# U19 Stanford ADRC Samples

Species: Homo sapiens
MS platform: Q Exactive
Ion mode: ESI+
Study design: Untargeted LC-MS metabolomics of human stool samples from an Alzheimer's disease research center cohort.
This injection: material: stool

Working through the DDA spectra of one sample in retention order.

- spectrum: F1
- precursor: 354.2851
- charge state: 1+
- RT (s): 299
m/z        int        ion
59.050     14.9       C3H7O+
87.044     10.5       C4H7O2+
95.085     2.1
97.065     2.2
101.096    2.4
103.075    100.0      C5H11O2+
104.079    6.0
109.101    2.0
119.071    4.0
163.133    4.0
-> Ion C17H40NO6+, likely [M+NH4]+ of C17H36O6; structure open. Confidence 0.93.
Candidates for C17H36O6 [M+NH4]+, with the chance of each: CCCCOCCOCCOCOCCOCCOCCCC 0.42; not listed 0.58

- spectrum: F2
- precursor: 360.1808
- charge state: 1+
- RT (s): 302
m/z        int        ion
74.097     3.9
105.034    8.6        C7H5O+
106.050    2.1
120.045    2.7
149.060    100.0      C9H9O2+
150.063    4.4
163.076    10.0       C10H11O2+
-> Ion formula probably C20H26NO5+. Confidence 0.53.

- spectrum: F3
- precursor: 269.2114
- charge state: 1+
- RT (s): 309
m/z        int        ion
57.070     59.7       C4H9+
60.045     45.5
61.040     27.6
69.070     99.0       C5H9+
71.086     48.0       C5H11+
73.040     99.4
81.070     52.5       C6H9+
82.945     40.7
83.086     85.7       C6H11+
85.101     87.2       C6H13+
95.086     27.9       C7H11+
97.101     85.9       C7H13+
98.060     30.4
99.044     30.1       C5H7O2+
109.101    58.4       C8H13+
113.096    50.6       C7H13O+
121.102    55.4       C9H13+
123.081    40.5       C8H11O+
133.101    44.4       C10H13+
135.003    92.7
135.117    30.2       C10H15+
137.096    64.0       C9H13O+
158.191    35.0
226.253    99.7
233.191    40.2       C16H25O+ (2 H2O lost)
250.082    28.1
251.200    100.0      C16H27O2+ (H2O lost)
269.211    39.8       C16H29O3+ (precursor)
-> The ion is C16H29O3+. Confidence 0.99.

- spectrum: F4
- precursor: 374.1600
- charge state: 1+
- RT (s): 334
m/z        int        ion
67.888     4.9
69.022     5.5
80.920     5.2
81.070     14.7       C6H9+
90.081     6.5
90.977     45.5
95.085     5.5        C7H11+
97.101     6.0        C7H13+
105.034    64.5       C7H5O+
106.037    5.6
109.101    7.6        C8H13+
133.101    5.7        C10H13+
150.051    5.2
156.879    5.4
163.075    100.0      C10H11O2+
164.079    10.9
177.056    11.4       C10H9O3+
190.113    6.2
200.898    6.3
265.253    8.5
278.232    6.2
-> Ion C20H24NO6+, likely [M+NH4]+ of C20H20O6; structure open. Likely class: Benzene and substituted derivatives. Confidence 0.94.

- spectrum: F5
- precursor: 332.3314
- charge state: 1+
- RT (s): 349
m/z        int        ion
58.066     15.5       C3H8N+
91.054     46.7       C7H7+
92.058     2.1
105.034    3.0
119.086    4.8        C9H11+
128.954    1.7
149.060    40.1
150.063    4.6
240.269    22.0       C16H34N+ (C7H8 lost)
241.272    4.4
332.331    100.0      C23H42N+ (precursor)
-> The ion is C23H42N+. Likely class: Benzene and substituted derivatives. Confidence 1.00.

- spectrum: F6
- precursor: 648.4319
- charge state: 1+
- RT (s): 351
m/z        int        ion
57.070     9.2        C4H9+
71.081     5.9
71.086     20.3       C5H11+
85.101     12.0       C6H13+
87.044     51.9       C4H7O2+
89.060     18.9       C4H9O2+
91.893     11.6
103.039    100.0      C4H7O3+
107.070    5.1        C4H11O3+
119.100    5.1
121.065    11.2       C8H9O+
131.071    9.2        C6H11O3+
133.086    20.1       C6H13O3+
147.065    8.6        C6H11O4+
147.081    8.0        C10H11O+
207.123    5.8        C9H19O5+
247.206    11.4       C17H27O+
291.232    22.0       C19H31O2+
324.943    7.3
405.732    5.3
411.106    5.3
411.217    5.6
456.934    5.6
466.333    7.3
487.112    6.1
526.469    5.9
542.680    5.8
551.356    5.6
-> Ion C33H62NO11+, likely [M+NH4]+ of C33H58O11; structure open. Confidence 0.96.
Candidates for C33H58O11 [M+NH4]+, with the chance of each: CCCCCCCCCc1ccc(OCCOCCOCCOCCOCCOCCOCCOCCOCC(=O)O)cc1 (in silico) 0.20; CCC(C)CCC(CC)c1ccc(OCCOCCOCCOCCOCCOCCOCCOCCOCC(=O)O)cc1 0.04; not listed 0.76

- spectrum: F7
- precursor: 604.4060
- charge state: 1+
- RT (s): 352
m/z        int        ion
54.022     5.2
57.070     12.6       C4H9+
59.050     6.7
71.086     27.0       C5H11+
73.029     6.6
85.101     13.8       C6H13+
87.044     55.2       C4H7O2+
89.060     28.5       C4H9O2+
103.039    100.0      C4H7O3+
112.900    5.7
121.065    28.6       C8H9O+
131.071    18.0       C6H11O3+
133.086    16.1       C6H13O3+
139.988    6.2
146.083    6.5
147.065    12.0       C6H11O4+
147.081    6.8        C10H11O+
172.872    5.4
175.097    16.0       C8H15O4+
188.898    6.7
209.118    8.2        C12H17O3+
247.206    12.8       C17H27O+
291.232    16.6       C19H31O2+
540.892    5.8
561.063    6.7
-> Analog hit: Nonoxynol-9 | CCCCCCCCCc1ccc(OCCOCCOCCOCCOCCOCCOCCOCCOCCO)cc1 | [M+NH4]+ | delta -30.0470 | -C2H6. Likely C31H54O10, observed as [M+NH4]+. The scaffold is a hypothesis.

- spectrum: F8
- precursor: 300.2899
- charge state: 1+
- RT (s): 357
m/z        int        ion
55.055     24.5       C4H7+
57.070     100.0      C4H9+
67.055     19.5       C5H7+
69.070     59.7       C5H9+
71.086     87.0       C5H11+
81.070     52.4       C6H9+
83.086     66.5       C6H11+
85.101     45.4       C6H13+
90.091     81.0       C4H12NO+
93.070     21.5       C7H9+
95.086     53.3       C7H11+
97.065     29.5       C6H9O+
97.101     58.0       C7H13+
107.086    23.1       C8H11+
109.101    34.6       C8H13+
111.117    25.5       C8H15+
121.101    43.3       C9H13+
123.117    19.3       C9H15+
125.096    30.2       C8H13O+
135.117    49.8       C10H15+
139.112    33.5       C9H15O+
149.133    46.9       C11H17+
153.128    25.5       C10H17O+
163.148    34.3       C12H19+
177.164    24.0
181.159    19.4
247.242    57.2       C18H31+ (2 H2O + NH3 lost)
265.253    54.2       C18H33O+ (H2O + NH3 lost)
-> The ion is C18H38NO2+. May be an in-source fragment. Confidence 1.00.

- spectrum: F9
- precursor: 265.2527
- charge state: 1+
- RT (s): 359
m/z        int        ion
55.055     28.2       C4H7+
57.070     20.1       C4H9+
67.055     22.8       C5H7+
69.070     62.2       C5H9+
79.054     12.9       C6H7+
81.070     66.3       C6H9+
83.086     47.7       C6H11+
85.101     13.3       C6H13+
93.070     21.4       C7H9+
95.086     61.6       C7H11+
97.065     15.6       C6H9O+
97.101     35.1       C7H13+
98.984     17.5
99.081     9.4        C6H11O+
107.086    18.8       C8H11+
109.101    30.2       C8H13+
111.117    21.5       C8H15+
121.101    47.5       C9H13+
123.117    26.8       C9H15+
135.117    51.5       C10H15+
149.133    24.5       C11H17+
151.148    12.2       C11H19+
163.148    25.9       C12H19+
165.164    9.6        C12H21+
183.092    10.0
247.242    59.8       C18H31+ (H2O lost)
248.246    15.6
265.253    100.0      C18H33O+ (precursor)
-> The ion is C18H33O+. Likely class: Fatty Acyls. Confidence 1.00.

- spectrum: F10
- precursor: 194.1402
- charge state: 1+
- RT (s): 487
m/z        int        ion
59.061     14.3       C2H7N2+
71.061     15.3       C3H7N2+
83.061     17.3       C4H7N2+
89.060     17.7
95.060     14.7       C5H7N2+ (C4H9N3 lost)
97.076     15.2       C5H9N2+ (C4H7N3 lost)
110.071    24.3       C5H8N3+ (C4H8N2 lost)
111.092    24.3       C6H11N2+ (C3H5N3 lost)
112.087    28.4       C5H10N3+ (C4H6N2 lost)
113.082    49.6       C4H9N4+ (C5H7N lost)
122.072    10.4       C6H8N3+ (C3H8N2 lost)
124.087    14.4       C6H10N3+ (C3H6N2 lost)
135.117    47.4
136.087    42.3       C7H10N3+ (C2H6N2 lost)
137.083    35.3       C6H9N4+ (C3H7N lost)
138.103    11.1       C7H12N3+ (C2H4N2 lost)
149.082    25.4       C7H9N4+ (C2H7N lost)
150.103    10.6       C8H12N3+ (CH4N2 lost)
151.098    13.9       C7H11N4+ (C2H5N lost)
152.118    11.1       C8H14N3+ (CH2N2 lost)
153.114    18.5       C7H13N4+ (C2H3N lost)
154.109    100.0      C6H12N5+ (C3H4 lost)
155.093    14.1
161.082    15.9
177.114    28.5
178.109    65.0       C8H12N5+ (CH4 lost)
179.093    10.7
194.141    38.6       C9H16N5+ (precursor)
-> Ion formula probably C9H16N5+. Confidence 0.57.

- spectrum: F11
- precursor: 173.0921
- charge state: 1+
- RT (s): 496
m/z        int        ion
58.066     6.8        C3H8N+
59.061     2.9
60.045     15.2       C2H6NO+
72.045     7.8        C3H6NO+
74.060     13.0       C3H8NO+ (C4H5NO2 lost)
86.060     4.1        C4H8NO+ (C3H5NO2 lost)
87.044     3.2
89.071     12.3       C3H9N2O+ (C4H4O2 lost)
92.037     4.0
95.086     16.6
98.060     2.7
100.112    6.6
111.055    3.3
113.071    12.8       C5H9N2O+ (C2H4O2 lost)
114.055    12.9       C5H8NO2+ (C2H5NO lost)
114.091    3.0
116.071    14.3       C5H10NO2+ (C2H3NO lost)
128.107    4.7
128.144    4.8
130.062    7.2
131.082    100.0      C5H11N2O2+ (C2H2O lost)
132.085    3.9
133.064    4.8
148.977    3.3
150.976    12.5
154.123    5.0
165.009    2.6
173.092    33.3       C7H13N2O3+ (precursor)
-> The ion is C7H13N2O3+. Confidence 0.98.
